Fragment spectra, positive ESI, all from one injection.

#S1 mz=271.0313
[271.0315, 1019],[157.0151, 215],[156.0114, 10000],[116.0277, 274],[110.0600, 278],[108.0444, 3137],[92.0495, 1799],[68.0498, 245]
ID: C9H10N4O2S2, seen as [M+H]+. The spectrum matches sulfamethizole, Cc1nnc(NS(=O)(=O)c2ccc(N)cc2)s1 (MSI level 2). A positional isomer or stereoisomer could give the same spectrum. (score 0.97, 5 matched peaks). Observed at 125 s.

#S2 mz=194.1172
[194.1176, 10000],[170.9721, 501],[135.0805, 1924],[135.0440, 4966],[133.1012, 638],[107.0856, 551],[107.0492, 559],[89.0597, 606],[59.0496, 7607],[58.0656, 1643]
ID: Composition C11H16NO2+; not identified further. Estimated probability 0.98. Observed at 109 s.

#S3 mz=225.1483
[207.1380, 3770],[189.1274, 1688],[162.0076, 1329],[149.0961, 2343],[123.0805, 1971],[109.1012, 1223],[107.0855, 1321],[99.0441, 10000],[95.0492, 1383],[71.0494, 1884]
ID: Likely formula C13H20O3 ([M+H]+, ion C13H21O3+). Estimated probability 0.91. Observed at 135 s.

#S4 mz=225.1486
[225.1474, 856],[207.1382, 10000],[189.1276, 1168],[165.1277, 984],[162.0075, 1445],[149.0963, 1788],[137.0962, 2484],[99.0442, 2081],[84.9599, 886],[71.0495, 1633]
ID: Composition C13H21O3+; not identified further. Estimated probability 1.00. Observed at 160 s.

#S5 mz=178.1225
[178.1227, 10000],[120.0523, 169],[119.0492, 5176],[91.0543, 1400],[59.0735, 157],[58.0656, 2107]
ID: Composition C11H16NO+; not identified further. Estimated probability 1.00. Observed at 131 s.
Structure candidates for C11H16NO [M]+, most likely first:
(3-formylphenyl)methyl-trimethylazanium, C[N+](C)(C)Cc1cccc(C=O)c1, p=0.31
(2-formylphenyl)methyl-trimethylazanium, C[N+](C)(C)Cc1ccccc1C=O, p=0.27
trimethyl(phenacyl)azanium, C[N+](C)(C)CC(=O)c1ccccc1, p=0.16
(4-formylphenyl)methyl-trimethylazanium, C[N+](C)(C)Cc1ccc(C=O)cc1, p=0.04
something else, p=0.22

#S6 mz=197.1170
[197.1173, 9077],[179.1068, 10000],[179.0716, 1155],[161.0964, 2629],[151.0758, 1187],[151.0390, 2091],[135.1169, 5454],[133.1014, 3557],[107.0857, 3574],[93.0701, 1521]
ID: [M+H]+, C11H16O3, CC1(C)CC(O)CC2(C)OC(=O)C=C12, Loliolide [level 2]. Observed at 148 s.

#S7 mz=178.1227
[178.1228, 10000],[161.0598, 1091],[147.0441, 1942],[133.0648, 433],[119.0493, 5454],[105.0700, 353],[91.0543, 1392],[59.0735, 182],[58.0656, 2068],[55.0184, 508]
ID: Composition C11H16NO+; not identified further. Estimated probability 1.00. Observed at 163 s.
Structure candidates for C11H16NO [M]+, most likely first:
(2-formylphenyl)methyl-trimethylazanium, C[N+](C)(C)Cc1ccccc1C=O, p=0.16
trimethyl(phenacyl)azanium, C[N+](C)(C)CC(=O)c1ccccc1, p=0.09
(3-formylphenyl)methyl-trimethylazanium, C[N+](C)(C)Cc1cccc(C=O)c1, p=0.06
something else, p=0.69

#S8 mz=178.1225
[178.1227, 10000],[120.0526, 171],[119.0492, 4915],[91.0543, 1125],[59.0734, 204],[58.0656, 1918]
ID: Fragments: 119.0492 C8H7O+, 58.0656 C3H8N+. Composition C11H16NO+; not identified further. Estimated probability 1.00. Observed at 110 s.
Structure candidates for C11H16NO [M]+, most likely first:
(3-formylphenyl)methyl-trimethylazanium, C[N+](C)(C)Cc1cccc(C=O)c1, p=0.31
(2-formylphenyl)methyl-trimethylazanium, C[N+](C)(C)Cc1ccccc1C=O, p=0.27
trimethyl(phenacyl)azanium, C[N+](C)(C)CC(=O)c1ccccc1, p=0.16
(4-formylphenyl)methyl-trimethylazanium, C[N+](C)(C)Cc1ccc(C=O)cc1, p=0.04
something else, p=0.22

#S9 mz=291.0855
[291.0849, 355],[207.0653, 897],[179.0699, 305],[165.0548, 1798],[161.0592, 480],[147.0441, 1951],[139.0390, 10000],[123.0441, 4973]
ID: Neutral formula C15H14O6 ([M+H]+); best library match epicatechin, SMILES Oc1cc(O)c2c(c1)OC(c1ccc(O)c(O)c1)C(O)C2. Alternative with the same formula: 3`,4,4`,5,7-Pentahydroxyflavan (Oc1cc(O)c2c(c1)OC(c1ccc(O)c(O)c1)CC2O). Observed at 94 s.

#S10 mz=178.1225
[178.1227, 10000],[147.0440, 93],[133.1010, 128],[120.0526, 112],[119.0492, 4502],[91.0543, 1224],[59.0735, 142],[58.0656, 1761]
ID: Composition C11H16NO+; not identified further. Class: Benzene and substituted derivatives. Estimated probability 1.00. Observed at 120 s.
Structure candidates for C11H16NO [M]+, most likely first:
(3-formylphenyl)methyl-trimethylazanium, C[N+](C)(C)Cc1cccc(C=O)c1, p=0.31
(2-formylphenyl)methyl-trimethylazanium, C[N+](C)(C)Cc1ccccc1C=O, p=0.27
trimethyl(phenacyl)azanium, C[N+](C)(C)CC(=O)c1ccccc1, p=0.16
(4-formylphenyl)methyl-trimethylazanium, C[N+](C)(C)Cc1ccc(C=O)cc1, p=0.04
something else, p=0.22

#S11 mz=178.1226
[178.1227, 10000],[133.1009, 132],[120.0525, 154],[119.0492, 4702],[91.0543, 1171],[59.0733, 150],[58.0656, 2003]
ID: Composition C11H16NO+; not identified further. Class: Benzene and substituted derivatives. Estimated probability 1.00. Observed at 142 s.
Structure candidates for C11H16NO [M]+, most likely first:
(3-formylphenyl)methyl-trimethylazanium, C[N+](C)(C)Cc1cccc(C=O)c1, p=0.31
(2-formylphenyl)methyl-trimethylazanium, C[N+](C)(C)Cc1ccccc1C=O, p=0.27
trimethyl(phenacyl)azanium, C[N+](C)(C)CC(=O)c1ccccc1, p=0.16
(4-formylphenyl)methyl-trimethylazanium, C[N+](C)(C)Cc1ccc(C=O)cc1, p=0.04
something else, p=0.22

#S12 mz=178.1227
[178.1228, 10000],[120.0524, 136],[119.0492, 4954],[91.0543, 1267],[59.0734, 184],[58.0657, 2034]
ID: Composition C11H16NO+; not identified further. Class: Benzene and substituted derivatives. Estimated probability 1.00. Observed at 153 s.
Structure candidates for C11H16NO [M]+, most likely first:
(3-formylphenyl)methyl-trimethylazanium, C[N+](C)(C)Cc1cccc(C=O)c1, p=0.31
(2-formylphenyl)methyl-trimethylazanium, C[N+](C)(C)Cc1ccccc1C=O, p=0.27
trimethyl(phenacyl)azanium, C[N+](C)(C)CC(=O)c1ccccc1, p=0.16
(4-formylphenyl)methyl-trimethylazanium, C[N+](C)(C)Cc1ccc(C=O)cc1, p=0.04
something else, p=0.22

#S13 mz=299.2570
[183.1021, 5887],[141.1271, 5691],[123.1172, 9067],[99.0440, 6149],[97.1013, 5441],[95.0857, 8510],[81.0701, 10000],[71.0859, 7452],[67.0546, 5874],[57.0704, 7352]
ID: Fragments: 123.1172 C9H15+, 95.0857 C7H11+, 81.0701 C6H9+. Composition C18H35O3+; not identified further. Estimated probability 1.00. Observed at 154 s.

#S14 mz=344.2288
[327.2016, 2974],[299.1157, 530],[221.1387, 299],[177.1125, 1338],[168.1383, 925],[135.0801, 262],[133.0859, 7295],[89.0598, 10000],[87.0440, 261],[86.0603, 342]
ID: Fragments: 327.2016 C14H31O8+, 177.1125 C8H17O4+, 168.1383 C10H18NO+, 133.0859 C6H13O3+, 89.0598 C4H9O2+. [M+NH4]+ of C14H30O8: heptaethylene glycol, OCCOCCOCCOCCOCCOCCOCCO. Estimated probability 0.94. Observed at 114 s.
Structure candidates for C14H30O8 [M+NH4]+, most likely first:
heptaethylene glycol, OCCOCCOCCOCCOCCOCCOCCO, p=0.94
something else, p=0.06

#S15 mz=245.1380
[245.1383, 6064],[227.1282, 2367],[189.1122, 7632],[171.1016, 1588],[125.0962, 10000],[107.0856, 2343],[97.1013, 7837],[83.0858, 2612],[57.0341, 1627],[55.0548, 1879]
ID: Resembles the [M+H]+ spectrum of Diethyl 2-methyl-3-oxosuccinate (CCOC(=O)C(=O)C(C)C(=O)OCC, m/z 203.0914); the precursor differs by +C3H6. Formula C12H20O5, [M+H]+. Treat the relationship as a lead only. Observed at 152 s.

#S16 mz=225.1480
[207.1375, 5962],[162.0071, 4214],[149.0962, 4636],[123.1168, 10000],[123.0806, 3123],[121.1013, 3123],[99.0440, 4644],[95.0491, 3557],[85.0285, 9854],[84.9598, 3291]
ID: Composition C13H21O3+; not identified further. Estimated probability 1.00. Observed at 113 s.

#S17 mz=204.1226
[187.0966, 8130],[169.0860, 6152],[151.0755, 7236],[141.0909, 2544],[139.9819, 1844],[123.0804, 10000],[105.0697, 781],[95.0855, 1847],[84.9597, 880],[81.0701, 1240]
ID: Fragment formulas: 187.0966 C9H15O4+, 123.0804 C8H11O+. Composition C9H18NO4+; not identified further. Estimated probability 1.00. Observed at 113 s.

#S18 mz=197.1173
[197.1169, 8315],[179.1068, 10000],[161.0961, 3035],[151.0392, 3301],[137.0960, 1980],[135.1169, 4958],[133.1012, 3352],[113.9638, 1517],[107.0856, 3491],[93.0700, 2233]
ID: Tentative: Loliolide (C11H16O3, [M+H]+), CC1(C)CC(O)CC2(C)OC(=O)C=C12, or a close isomer. Observed at 159 s.

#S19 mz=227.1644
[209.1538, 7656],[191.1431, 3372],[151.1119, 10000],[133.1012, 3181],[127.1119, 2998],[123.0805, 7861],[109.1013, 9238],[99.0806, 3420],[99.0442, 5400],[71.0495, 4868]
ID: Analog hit: 7-methylidene-10-oxo-4-propan-2-ylundec-5-enoic acid | C=C(C=CC(CCC(=O)O)C(C)C)CCC(C)=O | [M+H]+ | delta -26.0157 | -C2H2. Ion C13H23O3+, neutral C13H22O3. Treat the relationship as a lead only. Observed at 146 s.

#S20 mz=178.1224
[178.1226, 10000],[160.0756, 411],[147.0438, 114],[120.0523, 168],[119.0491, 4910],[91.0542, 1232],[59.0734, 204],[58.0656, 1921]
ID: Composition C11H16NO+; not identified further. Class: Benzene and substituted derivatives. Estimated probability 1.00. Observed at 99 s.
Structure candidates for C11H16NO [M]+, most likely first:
(3-formylphenyl)methyl-trimethylazanium, C[N+](C)(C)Cc1cccc(C=O)c1, p=0.31
(2-formylphenyl)methyl-trimethylazanium, C[N+](C)(C)Cc1ccccc1C=O, p=0.27
trimethyl(phenacyl)azanium, C[N+](C)(C)CC(=O)c1ccccc1, p=0.16
(4-formylphenyl)methyl-trimethylazanium, C[N+](C)(C)Cc1ccc(C=O)cc1, p=0.04
something else, p=0.22

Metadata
Organism or sample type: Homo sapiens
MS platform: Q Exactive
Method: C18 positive ESI, Q Exactive
Title: Amerindians UrbanizationGradient
MassIVE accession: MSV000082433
